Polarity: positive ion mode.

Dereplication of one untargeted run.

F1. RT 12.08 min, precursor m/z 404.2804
81.0700/3 = C6H9+; 95.0855/3 = C7H11+; 99.0807/6 = C6H11O+; 139.1118/5 = C9H15O+; 148.0758/4 = C9H10NO+; 176.0706/11 = C10H10NO2+; 204.1384/12 = C13H18NO+; 205.1225/2 = C13H17O2+; 219.1752/7 = C15H23O+; 220.1712/1; 222.1857/1; 231.1609/1; 232.1338/12 = C14H18NO2+; 232.1685/4 = C15H22NO+; 233.1537/5 = C15H21O2+; 256.1685/3 = C17H22NO+; 260.2010/11 = C17H26NO+; 271.1933/14 = C18H25NO+•; 273.1840/3 = C18H25O2+; 288.1954/58 = C18H26NO2+; 289.2029/8 = C18H27NO2+•; 302.2113/2; 306.2054/3 = C18H28NO3+ loss of C6H10O; 330.2069/9 = C20H28NO3+ loss of C4H10O; 344.2256/2; 358.2716/3; 386.2696/39 = C24H36NO3+ loss of H2O; 404.2795/100 = C24H38NO4+ (precursor)
ID: C24H38NO4+; most likely C24H37NO4 as [M+H]+. No structure assigned.

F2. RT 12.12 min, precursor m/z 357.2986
75.0443/10; 79.0546/15; 81.0700/100 = C6H9+; 83.0857/37 = C6H11+; 85.0650/18; 93.0699/34 = C7H9+; 95.0856/81 = C7H11+; 97.0648/10 = C6H9O+; 97.1012/27 = C7H13+; 107.0856/29 = C8H11+; 109.1013/83 = C8H13+; 111.1168/13 = C8H15+; 119.0858/4; 121.1012/54 = C9H13+; 123.1169/31 = C9H15+; 135.1169/65 = C10H15+; 137.1323/4 = C10H17+; 139.1116/9 = C9H15O+; 141.1274/75; 149.1327/29 = C11H17+; 151.1485/8 = C11H19+; 153.1275/28 = C10H17O+; 163.1483/11 = C12H19+; 165.1642/4 = C12H21+; 167.1434/8; 169.1590/22; 181.1595/4; 183.1742/8; 215.1653/9; 247.2420/51 = C18H31+; 265.2525/85 = C18H33O+ loss of C3H8O3; 283.2627/22; 321.2589/77; 339.2348/7; 339.2909/10 = C21H39O3+ loss of H2O; 357.2974/16 = C21H41O4+ (precursor)
ID: Level 3: C21H40O4 | [M+H]+ | MG 18:1 or isomer.

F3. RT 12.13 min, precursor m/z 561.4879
79.0543/3 = C6H7+; 81.0701/23 = C6H9+; 83.0857/8 = C6H11+; 93.0699/5 = C7H9+; 95.0856/26 = C7H11+; 97.1013/7 = C7H13+; 105.0699/3 = C8H9+; 107.0855/6 = C8H11+; 109.1013/13 = C8H13+; 111.1168/3 = C8H15+; 119.0856/5 = C9H11+; 121.1012/7 = C9H13+; 123.1169/7 = C9H15+; 131.0857/4 = C10H11+; 133.1012/4 = C10H13+; 135.1169/6 = C10H15+; 137.1327/4 = C10H17+; 145.1011/3 = C11H13+; 147.1166/3 = C11H15+; 149.1327/4 = C11H17+; 151.1482/3 = C11H19+; 159.1172/3 = C12H15+; 165.1640/3 = C12H21+; 173.1326/4 = C13H17+; 279.2318/3 = C18H31O2+; 293.2469/4 = C19H33O2+; 307.2626/6 = C20H35O2+; 321.2787/4 = C21H37O2+; 405.3734/5 = C27H49O2+; 419.3891/6 = C28H51O2+; 447.3473/3 = C28H47O4+; 449.3622/4 = C28H49O4+; 463.3789/4 = C29H51O4+ loss of C7H14; 525.4674/4 = C36H61O2+ loss of 2 H2O; 543.4777/10 = C36H63O3+ loss of H2O; 561.4880/100 = C36H65O4+ (precursor)
ID: The ion is C36H65O4+. Likely class: Fatty Acyls.

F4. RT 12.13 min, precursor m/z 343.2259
105.0335/3; 109.0649/4 = C7H9O+; 111.0805/11 = C7H11O+; 123.0804/9 = C8H11O+; 135.0804/6 = C9H11O+; 149.0962/12 = C10H13O+; 151.0754/16 = C9H11O2+; 152.0831/3; 163.0755/7 = C10H11O2+; 173.0961/2; 177.0911/3; 184.0734/7; 189.0910/3; 200.1195/3; 213.0911/6 = C14H13O2+; 231.1016/8 = C14H15O3+; 241.1583/5 = C17H21O+; 254.1297/3; 259.1694/3; 264.2683/4; 269.1534/17 = C18H21O2+ loss of C4H10O; 287.1638/100 = C18H23O3+ loss of C4H8; 343.2231/40 = C22H31O3+ (precursor)
ID: The ion is C22H31O3+.

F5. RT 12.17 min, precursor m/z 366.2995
79.0544/8 = C6H7+; 81.0701/37 = C6H9+; 83.0857/25 = C6H11+; 85.1013/29 = C6H13+; 89.0599/12; 93.0700/19 = C7H9+; 95.0493/13 = C6H7O+; 95.0855/48 = C7H11+; 97.0650/8 = C6H9O+; 97.1012/20 = C7H13+; 107.0856/19 = C8H11+; 109.1013/29 = C8H13+; 111.0804/8 = C7H11O+; 111.1169/10 = C8H15+; 113.0962/24 = C7H13O+; 119.0856/10 = C9H11+; 121.1012/23 = C9H13+; 123.1169/13 = C9H15+; 133.1010/9 = C10H13+; 135.1169/19 = C10H15+; 145.1013/8 = C11H13+; 147.1169/8 = C11H15+; 149.1329/11 = C11H17+; 163.1483/8 = C12H19+; 165.1275/19 = C11H17O+; 195.1228/10; 219.1749/11 = C15H23O+; 303.2677/47 = C21H35O+ loss of CH5NO2; 306.3149/15; 321.2787/21 = C21H37O2+ loss of CH3NO; 331.2629/53 = C22H35O2+ loss of H2O + NH3; 331.3321/7; 348.2895/19 = C22H38NO2+ loss of H2O; 348.3272/14; 349.2741/100 = C22H37O3+ loss of NH3; 349.3391/11
ID: The ion is C22H40NO3+.

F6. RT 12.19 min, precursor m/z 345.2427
83.0857/1; 85.0650/3 = C5H9O+; 95.0491/4 = C6H7O+; 95.0855/1 = C7H11+; 113.0598/24 = C6H9O2+; 123.0805/2 = C8H11O+; 147.0802/2 = C10H11O+; 159.1170/1; 161.0598/5 = C10H9O2+; 161.0968/1; 173.0962/8 = C12H13O+; 175.1114/2 = C12H15O+; 177.1276/4 = C12H17O+; 187.1119/15 = C13H15O+; 189.1275/11 = C13H17O+; 201.1279/1 = C14H17O+; 201.1640/1 = C15H21+; 202.0989/1; 205.1222/1; 215.1070/7 = C14H15O2+; 217.1226/34 = C14H17O2+; 225.1646/1 = C17H21+; 229.1588/7 = C16H21O+; 233.1174/15 = C14H17O3+; 233.1902/4 = C16H25O+; 243.1745/5 = C17H23O+; 255.1745/2 = C18H23O+ loss of C4H10O2; 257.1539/4 = C17H21O2+ loss of C5H12O; 261.1860/1; 271.1690/9 = C18H23O2+ loss of C4H10O; 285.1842/1 = C19H25O2+ loss of C3H8O; 289.1795/12 = C18H25O3+ loss of C4H8; 299.2368/2 = C21H31O+ loss of CH2O2; 317.2476/8 = C21H33O2+ loss of CO; 327.2317/7 = C22H31O2+ loss of H2O; 345.2427/100 = C22H33O3+ (precursor)
ID: The ion is C22H33O3+.

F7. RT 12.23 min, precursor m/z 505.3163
97.0648/3; 161.0601/3; 175.1118/12 = C12H15O+; 187.1117/6 = C13H15O+; 189.0549/8 = C11H9O3+; 189.1275/6 = C13H17O+; 193.0495/17 = C10H9O4+; 199.1113/5 = C14H15O+; 203.1066/11 = C13H15O2+; 207.0653/18 = C11H11O4+; 209.1175/4; 217.1228/8 = C14H17O2+; 219.1747/6 = C15H23O+; 220.1779/4; 233.1177/5 = C14H17O3+; 241.1584/3; 245.1173/3; 245.1540/4; 251.1270/3; 255.1755/4 = C18H23O+; 259.1691/22 = C17H23O2+; 260.1769/28 = C17H24O2+•; 261.1845/5 = C17H25O2+; 273.1847/7 = C18H25O2+; 291.1221/6 = C16H19O5+; 305.1743/10 = C18H25O4+; 309.1317/4; 335.1855/3; 347.1856/5 = C20H27O5+; 357.2428/6 = C23H33O3+; 375.2529/7 = C23H35O4+; 407.2440/3; 417.2641/8 = C25H37O5+ loss of C4H8O2; 431.2412/3; 447.3473/6; 459.3107/100 = C28H43O5+ loss of CH2O2
ID: Ion formula probably C29H45O7+.

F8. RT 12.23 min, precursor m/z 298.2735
81.0700/82 = C6H9+; 83.0857/49 = C6H11+; 85.1012/25 = C6H13+; 93.0699/17 = C7H9+; 95.0855/100 = C7H11+; 97.1012/50 = C7H13+; 102.0913/19 = C5H12NO+; 107.0856/15 = C8H11+; 109.1012/54 = C8H13+; 111.0805/9 = C7H11O+; 111.1169/23 = C8H15+; 116.1072/10 = C6H14NO+; 119.0857/15 = C9H11+; 121.1012/19 = C9H13+; 123.1168/27 = C9H15+; 133.1012/20 = C10H13+; 135.1168/17 = C10H15+; 137.0960/9 = C9H13O+; 137.1325/21 = C10H17+; 147.1167/17 = C11H15+; 149.1324/14 = C11H17+; 151.1120/10 = C10H15O+; 155.1431/56 = C10H19O+; 161.1326/16 = C12H17+; 163.1481/11 = C12H19+; 165.1274/9; 169.1224/12 = C10H17O2+; 170.1258/12; 175.1484/10; 189.1633/9; 245.2262/41 = C18H29+ loss of 2 H2O + NH3; 253.2517/11 = C17H33O+ loss of CH3NO; 263.2368/37 = C18H31O+ loss of H2O + NH3; 280.2344/20; 281.2469/24 = C18H33O2+ loss of NH3; 298.2758/29 = C18H36NO2+ (precursor)
ID: The ion is C18H36NO2+. Likely class: Fatty Acyls.

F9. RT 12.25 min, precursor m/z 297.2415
79.0544/8 = C6H7+; 81.0701/42 = C6H9+; 83.0857/8 = C6H11+; 85.0649/5 = C5H9O+; 93.0700/12 = C7H9+; 95.0856/46 = C7H11+; 97.0648/6 = C6H9O+; 97.1012/8 = C7H13+; 99.0807/5 = C6H11O+; 107.0856/14 = C8H11+; 109.1013/26 = C8H13+; 119.0855/5 = C9H11+; 121.1012/19 = C9H13+; 123.1169/15 = C9H15+; 131.0854/4 = C10H11+; 133.1012/5 = C10H13+; 135.1169/10 = C10H15+; 137.1324/5 = C10H17+; 139.1118/18 = C9H15O+; 141.1274/11 = C9H17O+; 147.1169/4 = C11H15+; 149.0963/4; 149.1328/6 = C11H17+; 151.1481/3; 159.1168/4; 163.1487/4 = C12H19+; 169.1225/14 = C10H17O2+; 169.1587/15 = C11H21O+; 173.1318/4; 183.1381/100 = C11H19O2+; 233.2265/5 = C17H29+ loss of CH2O2 + H2O; 243.2109/5 = C18H27+ loss of 3 H2O; 251.2370/24 = C17H31O+ loss of CH2O2; 261.2216/10 = C18H29O+ loss of 2 H2O; 279.2314/45 = C18H31O2+ loss of H2O; 297.2394/7 = C18H33O3+ (precursor)
ID: The ion is C18H33O3+.

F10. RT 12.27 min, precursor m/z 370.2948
79.0544/4 = C6H7+; 81.0700/36 = C6H9+; 83.0856/13 = C6H11+; 85.1013/26 = C6H13+; 89.0598/36; 91.0542/4 = C7H7+; 93.0699/17 = C7H9+; 95.0492/6 = C6H7O+; 95.0856/44 = C7H11+; 97.0648/4; 97.1012/11 = C7H13+; 107.0855/8 = C8H11+; 109.1012/25 = C8H13+; 115.0867/11; 119.0857/5 = C9H11+; 121.0648/87 = C8H9O+; 121.1011/12 = C9H13+; 123.1168/11 = C9H15+; 133.0860/21; 133.1010/7 = C10H13+; 135.1168/8 = C10H15+; 137.1324/5 = C10H17+; 139.0753/9 = C8H11O2+; 147.0805/4 = C10H11O+; 147.1168/6 = C11H15+; 149.1325/7 = C11H17+; 161.1328/6 = C12H17+; 165.0911/65 = C10H13O2+; 175.1481/6 = C13H19+; 209.1173/4; 227.1279/100 = C12H19O4+; 228.1959/4 = C13H26NO2+; 317.2838/14; 334.3099/5; 335.2943/29; 352.3222/7
ID: C21H40NO4+; most likely C21H36O4 as [M+NH4]+. No structure assigned.

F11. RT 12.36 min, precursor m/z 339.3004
81.0701/15 = C6H9+; 83.0856/10 = C6H11+; 93.0700/3 = C7H9+; 95.0855/17 = C7H11+; 97.1013/7 = C7H13+; 105.0699/3 = C8H9+; 107.0856/5 = C8H11+; 109.1013/15 = C8H13+; 111.0810/3; 111.1168/3 = C8H15+; 119.0853/4 = C9H11+; 121.1012/7 = C9H13+; 123.1169/7 = C9H15+; 133.1010/4 = C10H13+; 135.1167/5 = C10H15+; 137.0958/4 = C9H13O+; 137.1326/4 = C10H17+; 139.1115/3; 142.1593/7 = C9H20N+; 147.1169/4 = C11H15+; 149.1328/3 = C11H17+; 151.1477/4 = C11H19+; 154.1232/5 = C9H16NO+; 161.1325/4 = C12H17+; 163.1485/5 = C12H19+; 165.1641/3; 175.1478/3; 245.2262/9 = C18H29+ loss of C2H10N2O2; 263.2366/13 = C18H31O+ loss of C2H8N2O; 279.2789/12 = C18H35N2+ loss of C2H4O2; 280.2631/36 = C18H34NO+ loss of C2H5NO; 297.2895/69 = C18H37N2O+ loss of C2H2O; 298.3105/8; 321.2790/3; 322.2758/6 = C20H36NO2+ loss of NH3; 339.3009/100 = C20H39N2O2+ (precursor)
ID: The ion is C20H39N2O2+.

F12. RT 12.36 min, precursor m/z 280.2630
79.0544/10 = C6H7+; 81.0700/89 = C6H9+; 83.0857/52 = C6H11+; 86.0602/8 = C4H8NO+; 91.0542/15 = C7H7+; 93.0699/23 = C7H9+; 95.0856/100 = C7H11+; 97.0648/12 = C6H9O+; 97.1012/38 = C7H13+; 100.0756/17 = C5H10NO+; 105.0699/16 = C8H9+; 107.0856/21 = C8H11+; 109.1012/72 = C8H13+; 111.0804/11 = C7H11O+; 111.1169/11 = C8H15+; 114.0914/19 = C6H12NO+; 119.0855/26 = C9H11+; 121.1012/29 = C9H13+; 123.1169/34 = C9H15+; 128.1070/13 = C7H14NO+; 133.1012/39 = C10H13+; 135.1168/24 = C10H15+; 137.0961/10 = C9H13O+; 137.1325/16 = C10H17+; 147.1169/28 = C11H15+; 149.1326/20 = C11H17+; 151.1482/13 = C11H19+; 161.1326/26; 163.1482/17 = C12H19+; 165.1640/15 = C12H21+; 175.1483/18; 179.1795/16 = C13H23+; 189.1636/11; 245.2263/76 = C18H29+ loss of H2O + NH3; 263.2367/74 = C18H31O+ loss of NH3; 280.2631/53 = C18H34NO+ (precursor)
ID: The ion is C18H34NO+. Likely class: Fatty Acyls.

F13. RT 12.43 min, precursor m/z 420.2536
179.1431/2; 194.0963/4; 222.0915/100 = C15H12NO+; 224.1071/15 = C15H14NO+; 236.1069/14 = C16H14NO+; 280.1328/3; 306.1851/2; 318.1849/4 = C22H24NO+; 336.1955/5 = C22H26NO2+ loss of C5H8O; 402.2431/7 = C27H32NO2+ loss of H2O
ID: The ion is C27H34NO3+.

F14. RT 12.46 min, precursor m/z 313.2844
79.0542/2; 81.0701/20 = C6H9+; 83.0858/13 = C6H11+; 85.1013/7 = C6H13+; 89.0711/20 = C3H9N2O+; 93.0697/2; 95.0854/27 = C7H11+; 97.1012/17 = C7H13+; 107.0854/2; 109.1015/17 = C8H13+; 111.1167/9 = C8H15+; 119.0851/2; 121.1010/8 = C9H13+; 123.1166/8 = C9H15+; 125.0962/2; 133.1008/2; 135.1168/2; 137.1322/7 = C10H17+; 147.1164/2; 161.1326/2; 219.1749/4; 254.2483/13 = C16H32NO+ loss of C2H5NO; 267.2316/8 = C17H31O2+ loss of CH6N2; 268.2633/41 = C17H34NO+ loss of CH3NO; 272.2580/10 = C16H34NO2+ loss of C2H3N; 277.2165/3; 278.2559/4; 296.2242/4; 296.2577/100 = C18H34NO2+ loss of NH3
ID: C18H37N2O2+; most likely C18H36N2O2 as [M+H]+. No structure assigned.

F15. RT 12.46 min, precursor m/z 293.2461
81.0700/27 = C6H9+; 83.0856/6 = C6H11+; 85.0649/4; 93.0699/8 = C7H9+; 95.0855/45 = C7H11+; 105.0699/10 = C8H9+; 107.0855/11 = C8H11+; 109.1012/11 = C8H13+; 119.0855/15 = C9H11+; 121.1011/10 = C9H13+; 123.1168/4 = C9H15+; 125.1073/5; 131.0855/11 = C10H11+; 133.1009/8 = C10H13+; 135.1167/12 = C10H15+; 137.0960/10 = C9H13O+; 145.1010/17 = C11H13+; 147.1168/11 = C11H15+; 149.1328/11 = C11H17+; 151.1481/4 = C11H19+; 159.1168/12 = C12H15+; 161.1325/16 = C12H17+; 163.1482/5 = C12H19+; 173.1324/10; 175.1482/14 = C13H19+; 187.1478/8; 191.1794/6 = C14H23+; 201.1636/61; 215.1794/4 = C16H23+ loss of C3H10O2; 217.1951/12 = C16H25+ loss of C3H8O2; 219.1744/7 = C15H23O+ loss of C4H10O; 229.1947/5 = C17H25+ loss of C2H8O2; 231.2112/6 = C17H27+ loss of C2H6O2; 257.2260/100 = C19H29+ loss of 2 H2O; 275.2362/52 = C19H31O+ loss of H2O; 293.2462/13 = C19H33O2+ (precursor)
ID: C19H33O2+; most likely C19H32O2 as [M+H]+. No structure assigned.

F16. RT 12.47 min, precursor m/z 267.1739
81.0700/11 = C6H9+; 83.0856/8 = C6H11+; 93.0699/3; 95.0854/13 = C7H11+; 97.1012/6 = C7H13+; 98.9840/15; 109.1011/10 = C8H13+; 121.1011/3; 123.1171/3; 133.1010/2; 155.0856/11 = C12H11+; 181.1018/3; 183.0806/3; 191.1072/2; 197.0955/10 = C14H13O+ loss of C5H10; 197.1324/15 = C15H17+ loss of C4H6O; 207.1167/10 = C16H15+ loss of C3H8O; 209.0964/5 = C15H13O+ loss of C4H10; 209.1171/3; 210.1047/3; 224.1198/17 = C16H16O+•; 225.1276/95 = C16H17O+ loss of C3H6; 231.2105/5; 249.1492/2; 249.2213/3; 252.1501/2; 267.1744/100 = C19H23O+ (precursor)
ID: The ion is C19H23O+.

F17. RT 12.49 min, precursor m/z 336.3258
79.0544/10 = C6H7+; 81.0700/81 = C6H9+; 83.0856/59 = C6H11+; 85.1012/9 = C6H13+; 89.0597/9; 91.0542/8 = C7H7+; 93.0699/19 = C7H9+; 95.0855/100 = C7H11+; 97.0648/13 = C6H9O+; 97.1012/52 = C7H13+; 100.0757/12 = C5H10NO+; 105.0699/10 = C8H9+; 107.0855/20 = C8H11+; 109.1012/67 = C8H13+; 111.0804/12 = C7H11O+; 111.1168/20 = C8H15+; 114.0913/14 = C6H12NO+; 119.0855/15 = C9H11+; 121.1011/34 = C9H13+; 123.1168/36 = C9H15+; 125.0960/8 = C8H13O+; 128.1070/9 = C7H14NO+; 133.1011/20 = C10H13+; 135.1168/33 = C10H15+; 137.1325/18 = C10H17+; 147.1169/19 = C11H15+; 149.1325/19 = C11H17+; 151.0966/10; 151.1481/10 = C11H19+; 161.1325/17 = C12H17+; 163.1482/10 = C12H19+; 175.1484/11 = C13H19+; 189.1638/9; 301.2884/40 = C22H37+ loss of H2O + NH3; 319.2993/93 = C22H39O+ loss of NH3; 336.3255/39 = C22H42NO+ (precursor)
ID: C22H42NO+; most likely C22H41NO as [M+H]+. No structure assigned.

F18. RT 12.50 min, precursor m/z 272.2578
79.0544/8 = C6H7+; 81.0700/33 = C6H9+; 83.0856/74 = C6H11+; 85.1012/11 = C6H13+; 86.0601/10; 93.0698/15 = C7H9+; 95.0855/30 = C7H11+; 97.0648/18 = C6H9O+; 97.1012/57 = C7H13+; 100.0756/19 = C5H10NO+; 107.0854/19 = C8H11+; 109.1012/23 = C8H13+; 111.0804/18 = C7H11O+; 111.1168/20 = C8H15+; 114.0913/20 = C6H12NO+; 121.1011/32 = C9H13+; 123.1167/17 = C9H15+; 125.0960/11 = C8H13O+; 125.1323/7 = C9H17+; 128.1069/10 = C7H14NO+; 135.1166/38 = C10H15+; 137.1324/11 = C10H17+; 139.1117/9 = C9H15O+; 142.1228/6 = C8H16NO+; 149.1324/27 = C11H17+; 153.1276/6; 156.1379/4 = C9H18NO+; 163.1481/16; 167.1434/4; 177.1638/5 = C13H21+ loss of C3H13NO2; 212.2372/7; 216.1467/5; 219.2108/51 = C16H27+ loss of 2 H2O + NH3; 237.2211/43 = C16H29O+ loss of H2O + NH3; 254.2476/100 = C16H32NO+ loss of H2O; 272.2581/9 = C16H34NO2+ (precursor)
ID: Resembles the [M+H]+ spectrum of 16-hydroxypalmitic acid (O=C(O)CCCCCCCCCCCCCCCO, m/z 273.2424); the precursor differs by +HN -O. That gives C16H33NO2 ([M+H]+). Probably O replaced by NH (such as acid to amide); the site is not known. The scaffold is a hypothesis.
